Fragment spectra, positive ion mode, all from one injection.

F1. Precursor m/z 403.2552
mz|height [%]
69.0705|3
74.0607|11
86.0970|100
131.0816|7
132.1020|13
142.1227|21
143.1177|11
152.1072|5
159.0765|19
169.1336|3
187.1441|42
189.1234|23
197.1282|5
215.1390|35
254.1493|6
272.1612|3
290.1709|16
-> C18H35N4O6+; most likely C18H34N4O6 as [M+H]+. No structure assigned. Eluted at 153 s.
Annotated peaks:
74.0607 C3H8NO+
86.0970 C5H12N+
131.0816 C5H11N2O2+
132.1020 C6H14NO2+
142.1227 C8H16NO+
143.1177 C7H15N2O+
152.1072 C9H14NO+
159.0765 C6H11N2O3+
187.1441 C9H19N2O2+
189.1234 C8H17N2O3+
197.1282 C10H17N2O2+
215.1390 C10H19N2O3+
290.1709 C12H24N3O5+

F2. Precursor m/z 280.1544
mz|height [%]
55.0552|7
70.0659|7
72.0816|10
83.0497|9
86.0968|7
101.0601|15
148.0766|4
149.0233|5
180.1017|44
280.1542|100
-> Composition C15H22NO4+; not identified further. Eluted at 131 s.
Annotated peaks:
55.0552 C4H7+
70.0659 C4H8N+
72.0816 C4H10N+
83.0497 C5H7O+
86.0968 C5H12N+
101.0601 C5H9O2+
148.0766 C9H10NO+
149.0233 C8H5O3+
180.1017 C10H14NO2+
280.1542 C15H22NO4+ precursor

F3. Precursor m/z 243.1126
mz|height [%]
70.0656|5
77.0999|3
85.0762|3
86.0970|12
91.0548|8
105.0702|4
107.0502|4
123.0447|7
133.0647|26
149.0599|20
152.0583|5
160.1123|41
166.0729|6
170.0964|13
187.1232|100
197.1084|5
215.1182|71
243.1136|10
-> Composition C14H15N2O2+; not identified further. Eluted at 168 s.
Annotated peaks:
70.0656 C4H8N+
91.0548 C7H7+
107.0502 C7H7O+
123.0447 C7H7O2+
133.0647 C9H9O+
149.0599 C9H9O2+
160.1123 C11H14N+
170.0964 C12H12N+
187.1232 C12H15N2+
197.1084 C13H13N2+
215.1182 C13H15N2O+
243.1136 C14H15N2O2+ precursor

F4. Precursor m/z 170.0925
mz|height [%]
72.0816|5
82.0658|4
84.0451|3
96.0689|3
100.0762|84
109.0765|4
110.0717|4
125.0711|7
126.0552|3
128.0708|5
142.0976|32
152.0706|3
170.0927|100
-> C7H12N3O2+; most likely C7H11N3O2 as [M+H]+. No structure assigned. Eluted at 22 s.
Annotated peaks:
72.0816 C4H10N+
82.0658 C5H8N+
100.0762 C5H10NO+
109.0765 C6H9N2+
110.0717 C5H8N3+
125.0711 C6H9N2O+
128.0708 C6H10NO2+
142.0976 C6H12N3O+
170.0927 C7H12N3O2+ precursor
Chance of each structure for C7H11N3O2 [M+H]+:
0.25 5-ethyl-2-imino-5-methyl-1,3-diazinane-4,6-dione, CCC1(C)C(=O)NC(=N)NC1=O
0.75 other

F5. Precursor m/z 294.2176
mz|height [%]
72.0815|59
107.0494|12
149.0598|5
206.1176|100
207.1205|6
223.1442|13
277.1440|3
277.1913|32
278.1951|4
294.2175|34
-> C16H28N3O2+; most likely C16H27N3O2 as [M+H]+. No structure assigned. Class: Phenols. Eluted at 167 s.
Annotated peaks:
72.0815 C4H10N+
107.0494 C7H7O+
149.0598 C9H9O2+
206.1176 C12H16NO2+
223.1442 C12H19N2O2+
277.1913 C16H25N2O2+
294.2175 C16H28N3O2+ precursor
Chance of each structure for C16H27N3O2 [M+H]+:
0.19 NCCCCNCCCNC(=O)CCc1ccc(O)cc1 (in silico)
0.05 NCCCNCCCCNC(=O)CCc1ccc(O)cc1 (in silico)
0.76 other

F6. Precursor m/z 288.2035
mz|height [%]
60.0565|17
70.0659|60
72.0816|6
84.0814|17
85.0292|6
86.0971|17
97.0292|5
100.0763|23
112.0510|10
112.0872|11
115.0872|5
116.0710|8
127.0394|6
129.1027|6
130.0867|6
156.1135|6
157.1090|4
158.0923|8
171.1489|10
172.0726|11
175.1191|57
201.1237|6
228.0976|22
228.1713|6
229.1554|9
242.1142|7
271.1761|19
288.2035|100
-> Level 3: C12H25N5O3 | [M+H]+ | 2-(2-amino-5-carbamimidamidopentanamido)-3-methylpentanoic acid or isomer | CCC(C)C(NC(=O)C(N)CCCN=C(N)N)C(=O)O Could also be isoleucylarginine (CCC(C)C(N)C(=O)NC(CCCN=C(N)N)C(=O)O). Eluted at 25 s.
Annotated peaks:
70.0659 C4H8N+
72.0816 C4H10N+
84.0814 C5H10N+
86.0971 C5H12N+
112.0872 C5H10N3+
115.0872 C5H11N2O+
116.0710 C5H10NO2+
127.0394 C6H7O3+
129.1027 C6H13N2O+
156.1135 C7H14N3O+
157.1090 C6H13N4O+
158.0923 C6H12N3O2+
175.1191 C6H15N4O2+
228.1713 C11H22N3O2+
229.1554 C11H21N2O3+
288.2035 C12H26N5O3+ precursor

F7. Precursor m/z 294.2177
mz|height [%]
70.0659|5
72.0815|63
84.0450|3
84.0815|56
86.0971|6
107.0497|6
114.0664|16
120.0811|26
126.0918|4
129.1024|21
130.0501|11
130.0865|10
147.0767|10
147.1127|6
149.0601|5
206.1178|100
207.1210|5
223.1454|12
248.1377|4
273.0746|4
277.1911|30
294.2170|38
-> C16H28N3O2+; most likely C16H27N3O2 as [M+H]+. No structure assigned. Eluted at 26 s.
Annotated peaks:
70.0659 C4H8N+
72.0815 C4H10N+
84.0815 C5H10N+
86.0971 C5H12N+
107.0497 C7H7O+
114.0664 C4H8N3O+
120.0811 C8H10N+
129.1024 C6H13N2O+
130.0865 C6H12NO2+
147.1127 C6H15N2O2+
149.0601 C9H9O2+
206.1178 C12H16NO2+
223.1454 C12H19N2O2+
277.1911 C16H25N2O2+
294.2170 C16H28N3O2+ precursor
Chance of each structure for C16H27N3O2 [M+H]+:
0.06 NCCCCNCCCNC(=O)CCc1ccc(O)cc1 (in silico)
0.05 NCCCCNCCCNC(=O)CCc1ccccc1O (in silico)
0.89 other

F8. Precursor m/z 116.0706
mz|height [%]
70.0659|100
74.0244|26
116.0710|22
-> Composition C5H10NO2+; not identified further. May be an in-source fragment. Eluted at 14 s.
Annotated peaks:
70.0659 C4H8N+
74.0244 C2H4NO2+
116.0710 C5H10NO2+ precursor

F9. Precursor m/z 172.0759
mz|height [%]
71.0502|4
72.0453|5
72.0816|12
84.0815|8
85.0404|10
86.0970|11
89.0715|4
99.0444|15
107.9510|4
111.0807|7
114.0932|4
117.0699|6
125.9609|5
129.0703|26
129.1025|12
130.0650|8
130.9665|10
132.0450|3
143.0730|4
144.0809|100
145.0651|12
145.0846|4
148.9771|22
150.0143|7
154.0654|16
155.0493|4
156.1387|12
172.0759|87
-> Composition C11H10NO+; not identified further. Eluted at 39 s.
Annotated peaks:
72.0453 C3H6NO+
117.0699 C9H9+
129.0703 C10H9+
130.0650 C9H8N+
144.0809 C10H10N+
145.0651 C10H9O+
154.0654 C11H8N+
155.0493 C11H7O+
172.0759 C11H10NO+ precursor

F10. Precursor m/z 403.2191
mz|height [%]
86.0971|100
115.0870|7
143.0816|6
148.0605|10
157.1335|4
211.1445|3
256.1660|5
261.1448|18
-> C17H31N4O7+; most likely C17H30N4O7 as [M+H]+. No structure assigned. Class: Polypeptides. Eluted at 36 s.
Annotated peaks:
86.0971 C5H12N+
115.0870 C5H11N2O+
143.0816 C6H11N2O2+
148.0605 C5H10NO4+
256.1660 C12H22N3O3+
261.1448 C11H21N2O5+

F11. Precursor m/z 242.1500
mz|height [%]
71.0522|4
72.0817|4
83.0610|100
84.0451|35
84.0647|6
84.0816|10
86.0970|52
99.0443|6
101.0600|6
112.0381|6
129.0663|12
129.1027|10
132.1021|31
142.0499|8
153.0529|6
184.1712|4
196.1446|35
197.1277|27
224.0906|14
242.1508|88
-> Composition C11H20N3O3+; not identified further. Eluted at 35 s.
Annotated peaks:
72.0817 C4H10N+
83.0610 C4H7N2+
84.0451 C4H6NO+
84.0816 C5H10N+
86.0970 C5H12N+
99.0443 C5H7O2+
101.0600 C5H9O2+
129.0663 C5H9N2O2+
129.1027 C6H13N2O+
132.1021 C6H14NO2+
142.0499 C6H8NO3+
196.1446 C10H18N3O+
242.1508 C11H20N3O3+ precursor

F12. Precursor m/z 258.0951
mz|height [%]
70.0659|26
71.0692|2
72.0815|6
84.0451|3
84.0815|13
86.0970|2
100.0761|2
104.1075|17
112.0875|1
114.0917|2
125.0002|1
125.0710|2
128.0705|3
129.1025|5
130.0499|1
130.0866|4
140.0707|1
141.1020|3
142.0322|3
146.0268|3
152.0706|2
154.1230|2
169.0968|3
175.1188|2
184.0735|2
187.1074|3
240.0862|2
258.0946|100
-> Composition C9H17NNaO6+; not identified further. Another ion of the same compound would help confirm this. Eluted at 21 s.
Annotated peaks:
70.0659 C4H8N+
72.0815 C4H10N+
84.0451 C4H6NO+
84.0815 C5H10N+
86.0970 C5H12N+
100.0761 C5H10NO+
104.1075 C5H14NO+
114.0917 C6H12NO+
128.0705 C6H10NO2+
130.0499 C5H8NO3+
130.0866 C6H12NO2+
140.0707 C7H10NO2+
152.0706 C8H10NO2+
258.0946 C9H17NNaO6+ precursor

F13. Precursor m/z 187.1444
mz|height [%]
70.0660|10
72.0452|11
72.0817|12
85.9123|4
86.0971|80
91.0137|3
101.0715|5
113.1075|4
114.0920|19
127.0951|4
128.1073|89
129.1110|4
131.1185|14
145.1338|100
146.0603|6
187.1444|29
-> Level 2: N-(5-acetamidopentyl)acetamide | C9H18N2O2 | [M+H]+ | CC(=O)NCCCCCNC(C)=O. Eluted at 40 s.
Annotated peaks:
72.0452 C3H6NO+
72.0817 C4H10N+
86.0971 C5H12N+
114.0920 C6H12NO+
128.1073 C7H14NO+
131.1185 C6H15N2O+
145.1338 C7H17N2O+
187.1444 C9H19N2O2+ precursor

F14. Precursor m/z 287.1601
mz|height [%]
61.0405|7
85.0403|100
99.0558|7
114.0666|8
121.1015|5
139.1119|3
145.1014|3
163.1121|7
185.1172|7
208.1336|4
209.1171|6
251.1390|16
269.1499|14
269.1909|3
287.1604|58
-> C13H23N2O5+; most likely C13H22N2O5 as [M+H]+. No structure assigned. Eluted at 152 s.
Annotated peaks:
85.0403 C3H5N2O+
99.0558 C4H7N2O+
121.1015 C9H13+
163.1121 C11H15O+
185.1172 C10H17O3+
208.1336 C12H18NO2+
209.1171 C12H17O3+
251.1390 C13H19N2O3+
269.1499 C13H21N2O4+
287.1604 C13H23N2O5+ precursor
Chance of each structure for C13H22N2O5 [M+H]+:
0.13 O=C(O)CCCCCCCC(C(=O)O)C1CNC(=O)N1 (in silico)
0.87 other

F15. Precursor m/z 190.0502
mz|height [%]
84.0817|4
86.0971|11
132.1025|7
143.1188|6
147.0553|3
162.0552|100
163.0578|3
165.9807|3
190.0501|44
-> C10H8NO3+; most likely C10H7NO3 as [M+H]+. No structure assigned. Class: Quinolines and derivatives. Eluted at 41 s.
Annotated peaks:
162.0552 C9H8NO2+
190.0501 C10H8NO3+ precursor
Chance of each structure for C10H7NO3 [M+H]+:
0.30 Kynurenic acid, O=C(O)c1cc(=O)c2ccccc2[nH]1
0.09 8-hydroxy-2-quinolinecarboxylic acid, O=C(O)c1ccc2cccc(O)c2n1
0.61 other

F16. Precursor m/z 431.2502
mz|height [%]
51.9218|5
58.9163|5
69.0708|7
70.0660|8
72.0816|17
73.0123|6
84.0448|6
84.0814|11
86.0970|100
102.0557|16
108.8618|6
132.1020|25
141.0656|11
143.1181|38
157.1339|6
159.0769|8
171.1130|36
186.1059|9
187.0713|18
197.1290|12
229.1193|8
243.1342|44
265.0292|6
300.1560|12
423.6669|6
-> C19H35N4O7+; most likely C19H34N4O7 as [M+H]+. No structure assigned. Eluted at 153 s.
Annotated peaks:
69.0708 C5H9+
70.0660 C4H8N+
72.0816 C4H10N+
84.0448 C4H6NO+
84.0814 C5H10N+
86.0970 C5H12N+
102.0557 C4H8NO2+
132.1020 C6H14NO2+
141.0656 C6H9N2O2+
143.1181 C7H15N2O+
157.1339 C8H17N2O+
159.0769 C6H11N2O3+
171.1130 C8H15N2O2+
187.0713 C7H11N2O4+
197.1290 C10H17N2O2+
229.1193 C10H17N2O4+
243.1342 C11H19N2O4+
300.1560 C13H22N3O5+

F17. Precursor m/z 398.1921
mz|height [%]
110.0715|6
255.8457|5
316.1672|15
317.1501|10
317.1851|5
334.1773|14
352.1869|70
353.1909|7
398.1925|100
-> Best ion formula, uncertain: C18H28N3O7+. Eluted at 130 s.
Annotated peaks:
110.0715 C5H8N3+
316.1672 C17H22N3O3+
317.1501 C17H21N2O4+
334.1773 C17H24N3O4+
352.1869 C17H26N3O5+
398.1925 C18H28N3O7+ precursor

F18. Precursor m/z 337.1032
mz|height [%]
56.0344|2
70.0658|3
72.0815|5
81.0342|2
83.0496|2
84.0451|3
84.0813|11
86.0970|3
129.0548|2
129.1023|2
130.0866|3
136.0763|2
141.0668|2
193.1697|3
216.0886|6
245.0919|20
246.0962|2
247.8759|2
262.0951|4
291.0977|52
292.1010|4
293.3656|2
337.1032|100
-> Best ion formula, uncertain: C15H17N2O7+. Eluted at 30 s.
Annotated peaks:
70.0658 C4H8N+
72.0815 C4H10N+
81.0342 C5H5O+
84.0451 C4H6NO+
84.0813 C5H10N+
86.0970 C5H12N+
129.0548 C6H9O3+
130.0866 C6H12NO2+
136.0763 C8H10NO+
245.0919 C13H13N2O3+
291.0977 C14H15N2O5+
337.1032 C15H17N2O7+ precursor

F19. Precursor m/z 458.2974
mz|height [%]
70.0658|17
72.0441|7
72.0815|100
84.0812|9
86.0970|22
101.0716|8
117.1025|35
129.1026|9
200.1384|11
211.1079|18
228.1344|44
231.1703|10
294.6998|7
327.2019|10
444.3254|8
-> C21H40N5O6+; most likely C21H39N5O6 as [M+H]+. No structure assigned. Eluted at 162 s.
Annotated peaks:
70.0658 C4H8N+
72.0441 C3H6NO+
72.0815 C4H10N+
84.0812 C5H10N+
86.0970 C5H12N+
101.0716 C4H9N2O+
117.1025 C5H13N2O+
129.1026 C6H13N2O+
211.1079 C10H15N2O3+
228.1344 C10H18N3O3+
231.1703 C11H23N2O3+
Chance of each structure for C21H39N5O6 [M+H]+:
0.07 CC(C)CC(NC(=O)C(NC(=O)C(CCC(N)=O)NC(=O)C(N)C(C)C)C(C)C)C(=O)O (in silico)
0.03 CCC(C)C(NC(=O)C(NC(=O)C(CCC(N)=O)NC(=O)C(N)C(C)C)C(C)C)C(=O)O (in silico)
0.90 other

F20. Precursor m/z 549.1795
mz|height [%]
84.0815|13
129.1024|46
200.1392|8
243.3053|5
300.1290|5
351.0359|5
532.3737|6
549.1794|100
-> The ion is best explained as C26H23F2N8O4+. Eluted at 29 s.
Annotated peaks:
84.0815 C5H10N+
129.1024 C6H13N2O+
549.1794 C26H23F2N8O4+ precursor

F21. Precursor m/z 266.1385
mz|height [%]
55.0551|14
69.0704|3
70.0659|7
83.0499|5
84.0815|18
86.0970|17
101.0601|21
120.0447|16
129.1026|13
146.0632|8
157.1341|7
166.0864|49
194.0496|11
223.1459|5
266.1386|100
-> Composition C14H20NO4+; not identified further. Eluted at 33 s.
Annotated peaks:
55.0551 C4H7+
69.0704 C5H9+
70.0659 C4H8N+
83.0499 C5H7O+
84.0815 C5H10N+
86.0970 C5H12N+
101.0601 C5H9O2+
120.0447 C7H6NO+
166.0864 C9H12NO2+
266.1386 C14H20NO4+ precursor

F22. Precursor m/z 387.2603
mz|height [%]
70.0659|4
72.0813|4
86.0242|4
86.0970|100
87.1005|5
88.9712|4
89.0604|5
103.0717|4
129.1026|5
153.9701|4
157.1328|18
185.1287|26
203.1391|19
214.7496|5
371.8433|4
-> C18H35N4O5+; most likely C18H34N4O5 as [M+H]+. No structure assigned. Eluted at 147 s.
Annotated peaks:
70.0659 C4H8N+
72.0813 C4H10N+
86.0242 C3H4NO2+
86.0970 C5H12N+
129.1026 C6H13N2O+
185.1287 C9H17N2O2+
203.1391 C9H19N2O3+
Chance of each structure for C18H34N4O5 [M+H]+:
0.05 CCC(C)C(N)C(=O)NC(C)C(=O)NC(C)C(=O)NC(C(=O)O)C(C)CC
0.04 CC(C)CC(N)C(=O)NC(C)C(=O)NC(C)C(=O)NC(CC(C)C)C(=O)O (in silico)
0.04 CC(C)CC(NC(=O)C(C)NC(=O)C(CC(C)C)NC(=O)C(C)N)C(=O)O
0.87 other

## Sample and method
Organism: Rattus norvegicus
Mass spectrometer: Q Exactive
Strain: Sprague Dawley
Time: time point 2
Material: feces
Latitude and longitude as deposited: 42.06 N, 87.67 W
Extract: methanol-water methanol-water (1:1)
Treatment: prebiotic diet (GOS and polydextrose)
Method: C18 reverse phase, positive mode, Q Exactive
Dataset: ONR Primary - Stool and Plasma
